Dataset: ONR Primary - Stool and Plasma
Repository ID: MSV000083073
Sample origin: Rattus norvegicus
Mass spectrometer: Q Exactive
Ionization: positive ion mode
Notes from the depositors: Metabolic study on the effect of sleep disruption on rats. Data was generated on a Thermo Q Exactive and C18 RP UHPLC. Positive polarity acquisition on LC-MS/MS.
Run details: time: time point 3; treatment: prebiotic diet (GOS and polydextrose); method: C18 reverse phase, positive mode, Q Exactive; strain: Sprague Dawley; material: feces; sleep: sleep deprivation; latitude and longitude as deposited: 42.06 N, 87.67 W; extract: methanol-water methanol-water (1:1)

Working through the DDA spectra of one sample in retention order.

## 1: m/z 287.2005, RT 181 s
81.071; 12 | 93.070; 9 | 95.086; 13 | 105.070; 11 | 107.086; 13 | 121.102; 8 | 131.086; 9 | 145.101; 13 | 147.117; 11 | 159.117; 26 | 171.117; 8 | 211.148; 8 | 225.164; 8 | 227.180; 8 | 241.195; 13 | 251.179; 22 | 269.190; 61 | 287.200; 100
Composition C19H27O2+; not identified further. Estimated probability 1.00.
Candidates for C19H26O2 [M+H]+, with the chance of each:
CC12CCC3C(CC=C4CCCCC43C)C1CC(=O)C2=O, p=0.06
CC12CCC3C(CC=C4CCCC(=O)C43C)C1CCC2=O, p=0.04
something else, p=0.90
Fragment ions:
81.071 = C6H9+
93.070 = C7H9+ loss of C12H18O2
95.086 = C7H11+ loss of C12H16O2
105.070 = C8H9+ loss of C11H18O2
107.086 = C8H11+ loss of C11H16O2
121.102 = C9H13+ loss of C10H14O2
131.086 = C10H11+ loss of C9H16O2
145.101 = C11H13+ loss of C8H14O2
147.117 = C11H15+ loss of C8H12O2
159.117 = C12H15+ loss of C7H12O2
171.117 = C13H15+ loss of C6H12O2
211.148 = C16H19+ loss of C3H8O2
225.164 = C17H21+ loss of C2H6O2
227.180 = C17H23+ loss of C2H4O2
241.195 = C18H25+ loss of CH2O2
251.179 = C19H23+ loss of 2 H2O
269.190 = C19H25O+ loss of H2O
287.200 = precursor

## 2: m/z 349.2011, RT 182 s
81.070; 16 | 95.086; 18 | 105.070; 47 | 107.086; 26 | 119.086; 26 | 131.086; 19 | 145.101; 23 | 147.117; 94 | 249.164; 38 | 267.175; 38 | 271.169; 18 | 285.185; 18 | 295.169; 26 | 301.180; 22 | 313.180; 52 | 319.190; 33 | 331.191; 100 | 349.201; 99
Precursor ion composition C20H29O5+; no structure assigned.
Fragment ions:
81.070 = C6H9+
95.086 = C7H11+
105.070 = C8H9+
107.086 = C8H11+
119.086 = C9H11+
131.086 = C10H11+
145.101 = C11H13+
147.117 = C11H15+
249.164 = C19H21+ loss of CH8O5
267.175 = C19H23O+ loss of CH6O4
271.169 = C18H23O2+ loss of C2H6O3
285.185 = C19H25O2+ loss of CH2O2 + H2O
295.169 = C20H23O2+ loss of 3 H2O
301.180 = C19H25O3+ loss of CH4O2
313.180 = C20H25O3+ loss of 2 H2O
331.191 = C20H27O4+ loss of H2O
349.201 = precursor

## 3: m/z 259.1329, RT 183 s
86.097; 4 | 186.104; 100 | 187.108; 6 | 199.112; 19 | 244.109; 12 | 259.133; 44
Composition C16H19O3+; not identified further. Estimated probability 0.99.
Fragment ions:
186.104 = C13H14O+•
199.112 = C14H15O+ loss of C2H4O2
244.109 = C15H16O3+•
259.133 = precursor

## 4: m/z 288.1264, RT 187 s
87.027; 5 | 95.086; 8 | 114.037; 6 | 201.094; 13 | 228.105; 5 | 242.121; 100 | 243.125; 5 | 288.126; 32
Composition C13H22NO4S+; not identified further. Estimated probability 0.91.
Fragment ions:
87.027 = C4H7S+
95.086 = C7H11+ loss of C6H11NO4S
114.037 = C5H8NS+ loss of C8H14O4
201.094 = C10H17O2S+ loss of C3H5NO2
228.105 = C11H18NO2S+ loss of C2H4O2
242.121 = C12H20NO2S+ loss of CH2O2
288.126 = precursor

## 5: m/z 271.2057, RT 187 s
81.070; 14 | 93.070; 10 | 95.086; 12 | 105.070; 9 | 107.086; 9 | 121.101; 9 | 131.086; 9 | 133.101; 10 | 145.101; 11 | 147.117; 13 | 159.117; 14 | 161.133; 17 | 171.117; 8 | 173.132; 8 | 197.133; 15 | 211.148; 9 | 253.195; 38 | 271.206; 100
Composition C19H27O+; not identified further. Estimated probability 1.00.
Fragment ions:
81.070 = C6H9+ loss of C13H18O
93.070 = C7H9+ loss of C12H18O
95.086 = C7H11+ loss of C12H16O
105.070 = C8H9+ loss of C11H18O
107.086 = C8H11+ loss of C11H16O
121.101 = C9H13+ loss of C10H14O
131.086 = C10H11+ loss of C9H16O
133.101 = C10H13+ loss of C9H14O
145.101 = C11H13+ loss of C8H14O
147.117 = C11H15+ loss of C8H12O
159.117 = C12H15+ loss of C7H12O
161.133 = C12H17+ loss of C7H10O
171.117 = C13H15+ loss of C6H12O
173.132 = C13H17+ loss of C6H10O
197.133 = C15H17+ loss of C4H10O
211.148 = C16H19+ loss of C3H8O
253.195 = C19H25+ loss of H2O
271.206 = precursor

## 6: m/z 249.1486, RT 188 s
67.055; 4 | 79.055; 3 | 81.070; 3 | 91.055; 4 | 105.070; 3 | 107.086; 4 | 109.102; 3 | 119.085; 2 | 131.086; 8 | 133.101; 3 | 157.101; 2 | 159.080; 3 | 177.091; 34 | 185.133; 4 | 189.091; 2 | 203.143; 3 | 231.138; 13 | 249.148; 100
Ion C15H21O3+, likely [M+H]+ of C15H20O3; structure open. Estimated probability 0.85.
Fragment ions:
67.055 = C5H7+ loss of C10H14O3
79.055 = C6H7+ loss of C9H14O3
81.070 = C6H9+ loss of C9H12O3
91.055 = C7H7+ loss of C8H14O3
105.070 = C8H9+ loss of C7H12O3
107.086 = C8H11+ loss of C7H10O3
109.102 = C8H13+ loss of C7H8O3
119.085 = C9H11+ loss of C6H10O3
131.086 = C10H11+ loss of C5H10O3
133.101 = C10H13+ loss of C5H8O3
157.101 = C12H13+ loss of C3H8O3
159.080 = C11H11O+ loss of C4H10O2
177.091 = C11H13O2+ loss of C4H8O
185.133 = C14H17+ loss of CH2O2 + H2O
189.091 = C12H13O2+ loss of C3H8O
203.143 = C14H19O+ loss of CH2O2
231.138 = C15H19O2+ loss of H2O
249.148 = precursor

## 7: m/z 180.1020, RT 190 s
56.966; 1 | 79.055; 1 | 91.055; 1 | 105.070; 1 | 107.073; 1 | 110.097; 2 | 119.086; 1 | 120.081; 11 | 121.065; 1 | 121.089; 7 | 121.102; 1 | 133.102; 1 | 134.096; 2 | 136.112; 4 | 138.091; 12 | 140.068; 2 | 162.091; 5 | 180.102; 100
Composition C10H14NO2+; not identified further. Estimated probability 0.99.
Fragment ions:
79.055 = C6H7+ loss of C4H7NO2
91.055 = C7H7+ loss of C3H7NO2
105.070 = C8H9+ loss of C2H5NO2
110.097 = C7H12N+ loss of C3H2O2
119.086 = C9H11+ loss of CH3NO2
120.081 = C8H10N+ loss of C2H4O2
121.065 = C8H9O+ loss of C2H5NO
121.089 = C8H11N+•
121.102 = C9H13+ loss of CHNO2
134.096 = C9H12N+ loss of CH2O2
136.112 = C9H14N+ loss of CO2
138.091 = C8H12NO+ loss of C2H2O
162.091 = C10H12NO+ loss of H2O
180.102 = precursor

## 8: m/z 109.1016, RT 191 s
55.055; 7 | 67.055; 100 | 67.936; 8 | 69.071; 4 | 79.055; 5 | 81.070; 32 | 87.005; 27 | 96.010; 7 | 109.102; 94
Composition C8H13+; not identified further. Estimated probability 1.00.
Fragment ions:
55.055 = C4H7+ loss of C4H6
67.055 = C5H7+ loss of C3H6
69.071 = C5H9+ loss of C3H4
79.055 = C6H7+ loss of C2H6
81.070 = C6H9+ loss of C2H4
109.102 = precursor

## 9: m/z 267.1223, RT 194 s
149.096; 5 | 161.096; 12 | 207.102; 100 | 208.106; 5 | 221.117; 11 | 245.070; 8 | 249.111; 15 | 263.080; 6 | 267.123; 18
Composition C14H19O5+; not identified further. Another ion of the same compound would help confirm this. Estimated probability 0.92.
Fragment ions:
149.096 = C10H13O+ loss of C4H6O4
161.096 = C11H13O+ loss of C3H6O4
207.102 = C12H15O3+ loss of C2H4O2
221.117 = C13H17O3+ loss of CH2O2
267.123 = precursor

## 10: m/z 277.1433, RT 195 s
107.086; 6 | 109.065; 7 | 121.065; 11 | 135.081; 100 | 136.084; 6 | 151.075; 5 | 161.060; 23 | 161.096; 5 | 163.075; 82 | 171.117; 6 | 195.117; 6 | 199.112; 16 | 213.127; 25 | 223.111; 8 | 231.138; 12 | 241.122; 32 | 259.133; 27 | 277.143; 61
Composition C16H21O4+; not identified further. Estimated probability 0.99.
Fragment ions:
107.086 = C8H11+ loss of C8H10O4
109.065 = C7H9O+ loss of C9H12O3
121.065 = C8H9O+ loss of C8H12O3
135.081 = C9H11O+ loss of C7H10O3
151.075 = C9H11O2+ loss of C7H10O2
161.060 = C10H9O2+ loss of C6H12O2
161.096 = C11H13O+ loss of C5H8O3
163.075 = C10H11O2+ loss of C6H10O2
171.117 = C13H15+ loss of C3H6O4
195.117 = C15H15+ loss of CH6O4
199.112 = C14H15O+ loss of C2H6O3
213.127 = C15H17O+ loss of CH2O2 + H2O
223.111 = C16H15O+ loss of 3 H2O
231.138 = C15H19O2+ loss of CH2O2
241.122 = C16H17O2+ loss of 2 H2O
259.133 = C16H19O3+ loss of H2O
277.143 = precursor

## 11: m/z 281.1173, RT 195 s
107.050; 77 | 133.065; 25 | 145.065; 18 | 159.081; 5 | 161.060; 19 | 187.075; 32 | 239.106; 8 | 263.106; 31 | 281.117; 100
Composition C18H17O3+; not identified further. Estimated probability 1.00.
Fragment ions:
107.050 = C7H7O+ loss of C11H10O2
133.065 = C9H9O+ loss of C9H8O2
145.065 = C10H9O+ loss of C8H8O2
159.081 = C11H11O+ loss of C7H6O2
161.060 = C10H9O2+ loss of C8H8O
187.075 = C12H11O2+ loss of C6H6O
239.106 = C16H15O2+ loss of C2H2O
263.106 = C18H15O2+ loss of H2O
281.117 = precursor

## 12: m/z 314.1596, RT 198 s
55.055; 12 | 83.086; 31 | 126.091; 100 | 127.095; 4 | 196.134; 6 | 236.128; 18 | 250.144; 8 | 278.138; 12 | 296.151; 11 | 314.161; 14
Composition C15H24NO6+; not identified further. Estimated probability 0.97.
Fragment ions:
55.055 = C4H7+
83.086 = C6H11+
126.091 = C7H12NO+ loss of C8H12O5
196.134 = C11H18NO2+ loss of C4H6O4
236.128 = C13H18NO3+ loss of C2H6O3
250.144 = C14H20NO3+ loss of CH2O2 + H2O
278.138 = C15H20NO4+ loss of 2 H2O
314.161 = precursor

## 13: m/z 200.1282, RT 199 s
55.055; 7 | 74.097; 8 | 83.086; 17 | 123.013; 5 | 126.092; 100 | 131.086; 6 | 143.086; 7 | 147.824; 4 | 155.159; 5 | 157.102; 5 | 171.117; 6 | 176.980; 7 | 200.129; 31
Ion C10H18NO3+, likely [M+H]+ of C10H17NO3; structure open. Estimated probability 0.92.
Fragment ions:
55.055 = C4H7+ loss of C6H11NO3
74.097 = C4H12N+ loss of C6H6O3
83.086 = C6H11+ loss of C4H7NO3
126.092 = C7H12NO+ loss of C3H6O2
200.129 = precursor

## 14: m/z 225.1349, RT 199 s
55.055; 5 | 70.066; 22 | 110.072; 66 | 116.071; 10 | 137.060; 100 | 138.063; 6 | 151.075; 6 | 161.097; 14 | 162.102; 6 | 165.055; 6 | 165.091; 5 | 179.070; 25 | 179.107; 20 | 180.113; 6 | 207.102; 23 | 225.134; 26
Ion C10H17N4O2+, likely [M+H]+ of C10H16N4O2; structure open. Estimated probability 0.97.
Fragment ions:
55.055 = C4H7+ loss of C6H10N4O2
70.066 = C4H8N+ loss of C6H9N3O2
110.072 = C5H8N3+ loss of C5H9NO2
116.071 = C5H10NO2+ loss of C5H7N3
137.060 = C8H9O2+ loss of C2H8N4
180.113 = C9H14N3O+ loss of CH3NO
225.134 = precursor

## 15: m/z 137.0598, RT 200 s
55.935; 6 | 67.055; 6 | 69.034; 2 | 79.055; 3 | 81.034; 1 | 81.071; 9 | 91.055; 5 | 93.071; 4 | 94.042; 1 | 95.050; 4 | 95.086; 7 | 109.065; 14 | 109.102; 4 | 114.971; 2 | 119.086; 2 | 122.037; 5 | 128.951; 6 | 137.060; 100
Composition C8H9O2+; not identified further. May be an in-source fragment. Estimated probability 1.00.
Fragment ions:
67.055 = C5H7+ loss of C3H2O2
69.034 = C4H5O+ loss of C4H4O
79.055 = C6H7+ loss of C2H2O2
81.034 = C5H5O+ loss of C3H4O
81.071 = C6H9+ loss of C2O2
91.055 = C7H7+ loss of CH2O2
93.071 = C7H9+ loss of CO2
94.042 = C6H6O+•
95.050 = C6H7O+ loss of C2H2O
109.065 = C7H9O+ loss of CO
122.037 = C7H6O2+•
137.060 = precursor

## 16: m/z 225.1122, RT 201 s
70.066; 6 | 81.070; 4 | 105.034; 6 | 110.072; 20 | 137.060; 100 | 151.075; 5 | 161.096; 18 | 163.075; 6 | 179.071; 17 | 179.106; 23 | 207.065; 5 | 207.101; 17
Ion C12H17O4+, likely [M+H]+ of C12H16O4; structure open. Estimated probability 0.96.
Fragment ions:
81.070 = C6H9+ loss of C6H8O4
105.034 = C7H5O+ loss of C5H12O3
137.060 = C8H9O2+ loss of C4H8O2
151.075 = C9H11O2+ loss of C3H6O2
161.096 = C11H13O+ loss of CH2O2 + H2O
163.075 = C10H11O2+ loss of C2H6O2
179.071 = C10H11O3+ loss of C2H6O
179.106 = C11H15O2+ loss of CH2O2

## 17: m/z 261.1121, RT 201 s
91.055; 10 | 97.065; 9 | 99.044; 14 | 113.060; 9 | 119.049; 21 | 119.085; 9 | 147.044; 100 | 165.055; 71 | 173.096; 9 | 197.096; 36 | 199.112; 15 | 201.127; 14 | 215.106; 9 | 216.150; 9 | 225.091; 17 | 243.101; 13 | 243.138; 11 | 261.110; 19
Composition C15H17O4+; not identified further. Estimated probability 0.99.
Fragment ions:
91.055 = C7H7+ loss of C8H10O4
97.065 = C6H9O+ loss of C9H8O3
99.044 = C5H7O2+ loss of C10H10O2
113.060 = C6H9O2+ loss of C9H8O2
119.049 = C8H7O+ loss of C7H10O3
119.085 = C9H11+ loss of C6H6O4
147.044 = C9H7O2+ loss of C6H10O2
165.055 = C9H9O3+ loss of C6H8O
173.096 = C12H13O+ loss of C3H4O3
197.096 = C14H13O+ loss of CH2O2 + H2O
199.112 = C14H15O+ loss of CH2O3
225.091 = C15H13O2+ loss of 2 H2O
243.101 = C15H15O3+ loss of H2O
261.110 = precursor

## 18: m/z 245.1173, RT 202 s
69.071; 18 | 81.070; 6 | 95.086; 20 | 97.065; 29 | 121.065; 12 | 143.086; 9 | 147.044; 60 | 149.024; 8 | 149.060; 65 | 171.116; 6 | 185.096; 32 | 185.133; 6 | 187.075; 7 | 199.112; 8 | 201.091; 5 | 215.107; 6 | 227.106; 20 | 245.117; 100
Composition C15H17O3+; not identified further. Estimated probability 0.99.
Fragment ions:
69.071 = C5H9+ loss of C10H8O3
81.070 = C6H9+ loss of C9H8O3
95.086 = C7H11+ loss of C8H6O3
97.065 = C6H9O+ loss of C9H8O2
121.065 = C8H9O+ loss of C7H8O2
143.086 = C11H11+ loss of C4H6O3
147.044 = C9H7O2+ loss of C6H10O
149.024 = C8H5O3+ loss of C7H12
149.060 = C9H9O2+ loss of C6H8O
171.116 = C13H15+ loss of C2H2O3
185.096 = C13H13O+ loss of C2H4O2
187.075 = C12H11O2+ loss of C3H6O
199.112 = C14H15O+ loss of CH2O2
201.091 = C13H13O2+ loss of C2H4O
215.107 = C14H15O2+ loss of CH2O
227.106 = C15H15O2+ loss of H2O
245.117 = precursor

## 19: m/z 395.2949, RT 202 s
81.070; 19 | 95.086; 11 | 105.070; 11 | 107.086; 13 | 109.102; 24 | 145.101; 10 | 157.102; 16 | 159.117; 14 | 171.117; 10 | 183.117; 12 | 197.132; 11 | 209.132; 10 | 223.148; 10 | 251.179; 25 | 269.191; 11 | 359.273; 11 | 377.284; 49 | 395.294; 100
Composition C27H39O2+; not identified further. Estimated probability 0.99.
Fragment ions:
81.070 = C6H9+
95.086 = C7H11+
105.070 = C8H9+
107.086 = C8H11+
109.102 = C8H13+
145.101 = C11H13+
157.102 = C12H13+
159.117 = C12H15+
171.117 = C13H15+
183.117 = C14H15+
197.132 = C15H17+ loss of C12H22O2
209.132 = C16H17+ loss of C11H22O2
223.148 = C17H19+ loss of C10H20O2
251.179 = C19H23+ loss of C8H16O2
269.191 = C19H25O+ loss of C8H14O
359.273 = C27H35+ loss of 2 H2O
377.284 = C27H37O+ loss of H2O
395.294 = precursor

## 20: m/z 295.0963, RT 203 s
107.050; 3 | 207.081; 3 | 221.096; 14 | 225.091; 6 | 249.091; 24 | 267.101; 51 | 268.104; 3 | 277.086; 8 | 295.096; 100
Composition C18H15O4+; not identified further. Estimated probability 1.00.
Fragment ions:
107.050 = C7H7O+ loss of C11H8O3
207.081 = C15H11O+ loss of C3H4O3
221.096 = C16H13O+ loss of C2H2O3
225.091 = C15H13O2+ loss of C3H2O2
249.091 = C17H13O2+ loss of CH2O2
267.101 = C17H15O3+ loss of CO
277.086 = C18H13O3+ loss of H2O
295.096 = precursor

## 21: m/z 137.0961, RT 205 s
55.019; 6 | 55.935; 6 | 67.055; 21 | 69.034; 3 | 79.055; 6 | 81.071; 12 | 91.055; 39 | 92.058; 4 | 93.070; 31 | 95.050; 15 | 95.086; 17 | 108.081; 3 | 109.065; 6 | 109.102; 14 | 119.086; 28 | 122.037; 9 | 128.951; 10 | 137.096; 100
Composition C9H13O+; not identified further. Estimated probability 1.00.
Fragment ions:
55.019 = C3H3O+ loss of C6H10
67.055 = C5H7+ loss of C4H6O
69.034 = C4H5O+ loss of C5H8
79.055 = C6H7+ loss of C3H6O
81.071 = C6H9+ loss of C3H4O
91.055 = C7H7+ loss of C2H6O
93.070 = C7H9+ loss of C2H4O
95.050 = C6H7O+ loss of C3H6
95.086 = C7H11+ loss of C2H2O
109.065 = C7H9O+ loss of C2H4
109.102 = C8H13+ loss of CO
119.086 = C9H11+ loss of H2O
137.096 = precursor

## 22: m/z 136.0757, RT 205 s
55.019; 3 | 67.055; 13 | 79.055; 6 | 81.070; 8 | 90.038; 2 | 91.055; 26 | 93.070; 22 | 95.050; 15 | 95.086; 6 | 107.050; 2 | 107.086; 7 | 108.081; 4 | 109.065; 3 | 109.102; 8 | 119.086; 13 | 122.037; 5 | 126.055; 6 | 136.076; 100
Composition C8H10NO+; not identified further. Estimated probability 1.00.
Fragment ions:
55.019 = C3H3O+ loss of C5H7N
67.055 = C5H7+ loss of C3H3NO
79.055 = C6H7+ loss of C2H3NO
81.070 = C6H9+ loss of C2HNO
91.055 = C7H7+ loss of CH3NO
93.070 = C7H9+ loss of HNCO
95.050 = C6H7O+ loss of C2H3N
107.050 = C7H7O+ loss of CH3N
108.081 = C7H10N+ loss of CO
109.065 = C7H9O+ loss of HCN
136.076 = precursor

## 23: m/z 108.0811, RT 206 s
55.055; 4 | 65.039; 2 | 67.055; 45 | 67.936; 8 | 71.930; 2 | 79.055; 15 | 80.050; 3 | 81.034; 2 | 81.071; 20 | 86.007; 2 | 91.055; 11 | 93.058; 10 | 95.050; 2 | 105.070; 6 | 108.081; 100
Composition C7H10N+; not identified further. Estimated probability 1.00.
Fragment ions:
55.055 = C4H7+ loss of C3H3N
65.039 = C5H5+ loss of C2H5N
67.055 = C5H7+ loss of C2H3N
79.055 = C6H7+ loss of CH3N
80.050 = C5H6N+ loss of C2H4
81.071 = C6H9+ loss of HCN
91.055 = C7H7+ loss of NH3
93.058 = C6H7N+•
108.081 = precursor

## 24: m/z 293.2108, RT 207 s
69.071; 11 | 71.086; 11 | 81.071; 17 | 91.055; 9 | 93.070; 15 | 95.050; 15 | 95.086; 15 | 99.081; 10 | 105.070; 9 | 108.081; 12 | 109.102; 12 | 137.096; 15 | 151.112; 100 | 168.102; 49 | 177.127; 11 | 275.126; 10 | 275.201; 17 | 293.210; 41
Composition C18H29O3+; not identified further. Estimated probability 1.00.
Fragment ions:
69.071 = C5H9+
71.086 = C5H11+
81.071 = C6H9+
91.055 = C7H7+
93.070 = C7H9+
95.050 = C6H7O+ loss of C12H22O2
95.086 = C7H11+ loss of C11H18O3
99.081 = C6H11O+ loss of C12H18O2
105.070 = C8H9+ loss of C10H20O3
109.102 = C8H13+ loss of C10H16O3
137.096 = C9H13O+ loss of C9H16O2
151.112 = C10H15O+ loss of C8H14O2
177.127 = C12H17O+ loss of C6H12O2
275.201 = C18H27O2+ loss of H2O
293.210 = precursor

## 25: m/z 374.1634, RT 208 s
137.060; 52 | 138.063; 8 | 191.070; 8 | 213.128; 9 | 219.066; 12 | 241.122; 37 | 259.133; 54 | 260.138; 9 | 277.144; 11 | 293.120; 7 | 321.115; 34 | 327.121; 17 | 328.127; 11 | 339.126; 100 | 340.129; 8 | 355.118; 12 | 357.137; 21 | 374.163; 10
Ion C17H28NO6S+, likely [M+NH4]+ of C17H24O6S; structure open. Estimated probability 0.94.
Fragment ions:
137.060 = C8H9O2+
191.070 = C11H11O3+ loss of C6H17NO3S
213.128 = C15H17O+ loss of C2H11NO5S
241.122 = C16H17O2+ loss of CH11NO4S
259.133 = C16H19O3+ loss of CH9NO3S
277.144 = C16H21O4+ loss of CH7NO2S
321.115 = C17H21O4S+ loss of 2 H2O + NH3
339.126 = C17H23O5S+ loss of H2O + NH3
357.137 = C17H25O6S+ loss of NH3
374.163 = precursor

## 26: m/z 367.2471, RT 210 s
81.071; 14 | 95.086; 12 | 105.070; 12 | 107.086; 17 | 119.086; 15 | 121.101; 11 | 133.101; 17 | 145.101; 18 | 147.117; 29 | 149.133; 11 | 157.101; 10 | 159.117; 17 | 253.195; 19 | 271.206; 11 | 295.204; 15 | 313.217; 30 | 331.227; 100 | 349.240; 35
Ion C21H35O5+, likely [M+H]+ of C21H34O5; structure open. Estimated probability 0.96.
Candidates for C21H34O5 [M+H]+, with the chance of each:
Cortolone, CC12CCC(O)CC1CCC1C2C(=O)CC2(C)C1CCC2(O)C(O)CO, p=0.19
CC12CC(=O)C3C(CCC4C(O)C(O)CCC43C)C1CCC2C(O)CO (in silico), p=0.03
something else, p=0.78
Fragment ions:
81.071 = C6H9+
95.086 = C7H11+
105.070 = C8H9+
107.086 = C8H11+
119.086 = C9H11+
121.101 = C9H13+
133.101 = C10H13+
145.101 = C11H13+
147.117 = C11H15+
149.133 = C11H17+
157.101 = C12H13+
159.117 = C12H15+
253.195 = C19H25+ loss of C2H10O5
271.206 = C19H27O+ loss of C2H8O4
313.217 = C21H29O2+ loss of 3 H2O
331.227 = C21H31O3+ loss of 2 H2O

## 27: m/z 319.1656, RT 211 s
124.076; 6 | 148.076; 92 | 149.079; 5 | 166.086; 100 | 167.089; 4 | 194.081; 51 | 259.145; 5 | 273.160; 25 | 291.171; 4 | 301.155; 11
Ion C17H23N2O4+, likely [M+H]+ of C17H22N2O4; structure open. Estimated probability 0.96.
Fragment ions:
124.076 = C7H10NO+ loss of C10H13NO3
148.076 = C9H10NO+ loss of C8H13NO3
166.086 = C9H12NO2+ loss of C8H11NO2
194.081 = C10H12NO3+ loss of C7H11NO
259.145 = C15H19N2O2+ loss of C2H4O2
273.160 = C16H21N2O2+ loss of CH2O2
291.171 = C16H23N2O3+ loss of CO
301.155 = C17H21N2O3+ loss of H2O

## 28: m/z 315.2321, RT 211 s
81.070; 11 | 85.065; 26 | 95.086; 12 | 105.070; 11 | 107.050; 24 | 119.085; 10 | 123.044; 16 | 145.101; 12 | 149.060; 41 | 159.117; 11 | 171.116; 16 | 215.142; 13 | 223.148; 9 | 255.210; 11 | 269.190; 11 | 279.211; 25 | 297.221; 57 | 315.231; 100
Composition C21H31O2+; not identified further. Estimated probability 1.00.
Candidates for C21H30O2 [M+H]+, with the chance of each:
7-Dehydropregnenolone, CC(=O)C1CCC2C3=CC=C4CC(O)CCC4(C)C3CCC12C, p=0.27
something else, p=0.73
Fragment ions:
81.070 = C6H9+
85.065 = C5H9O+
95.086 = C7H11+
105.070 = C8H9+
107.050 = C7H7O+
119.085 = C9H11+ loss of C12H20O2
123.044 = C7H7O2+ loss of C14H24
145.101 = C11H13+ loss of C10H18O2
149.060 = C9H9O2+ loss of C12H22
159.117 = C12H15+ loss of C9H16O2
171.116 = C13H15+ loss of C8H16O2
215.142 = C15H19O+ loss of C6H12O
255.210 = C19H27+ loss of C2H4O2
269.190 = C19H25O+ loss of C2H6O
279.211 = C21H27+ loss of 2 H2O
297.221 = C21H29O+ loss of H2O
315.231 = precursor

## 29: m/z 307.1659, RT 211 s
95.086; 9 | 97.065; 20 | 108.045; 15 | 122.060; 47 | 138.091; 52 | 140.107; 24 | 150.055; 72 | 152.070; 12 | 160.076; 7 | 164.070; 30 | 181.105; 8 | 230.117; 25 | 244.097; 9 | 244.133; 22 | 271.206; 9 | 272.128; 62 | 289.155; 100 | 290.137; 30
Composition C16H23N2O4+; not identified further. Estimated probability 0.98.
Fragment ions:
95.086 = C7H11+
97.065 = C6H9O+
108.045 = C6H6NO+ loss of C10H17NO3
122.060 = C7H8NO+ loss of C9H15NO3
138.091 = C8H12NO+ loss of C8H11NO3
140.107 = C8H14NO+ loss of C8H9NO3
150.055 = C8H8NO2+ loss of C8H15NO2
152.070 = C8H10NO2+ loss of C8H13NO2
160.076 = C10H10NO+ loss of C6H13NO3
164.070 = C9H10NO2+ loss of C7H13NO2
230.117 = C14H16NO2+ loss of C2H7NO2
244.097 = C14H14NO3+ loss of C2H9NO
244.133 = C15H18NO2+ loss of CH5NO2
272.128 = C16H18NO3+ loss of H2O + NH3
289.155 = C16H21N2O3+ loss of H2O
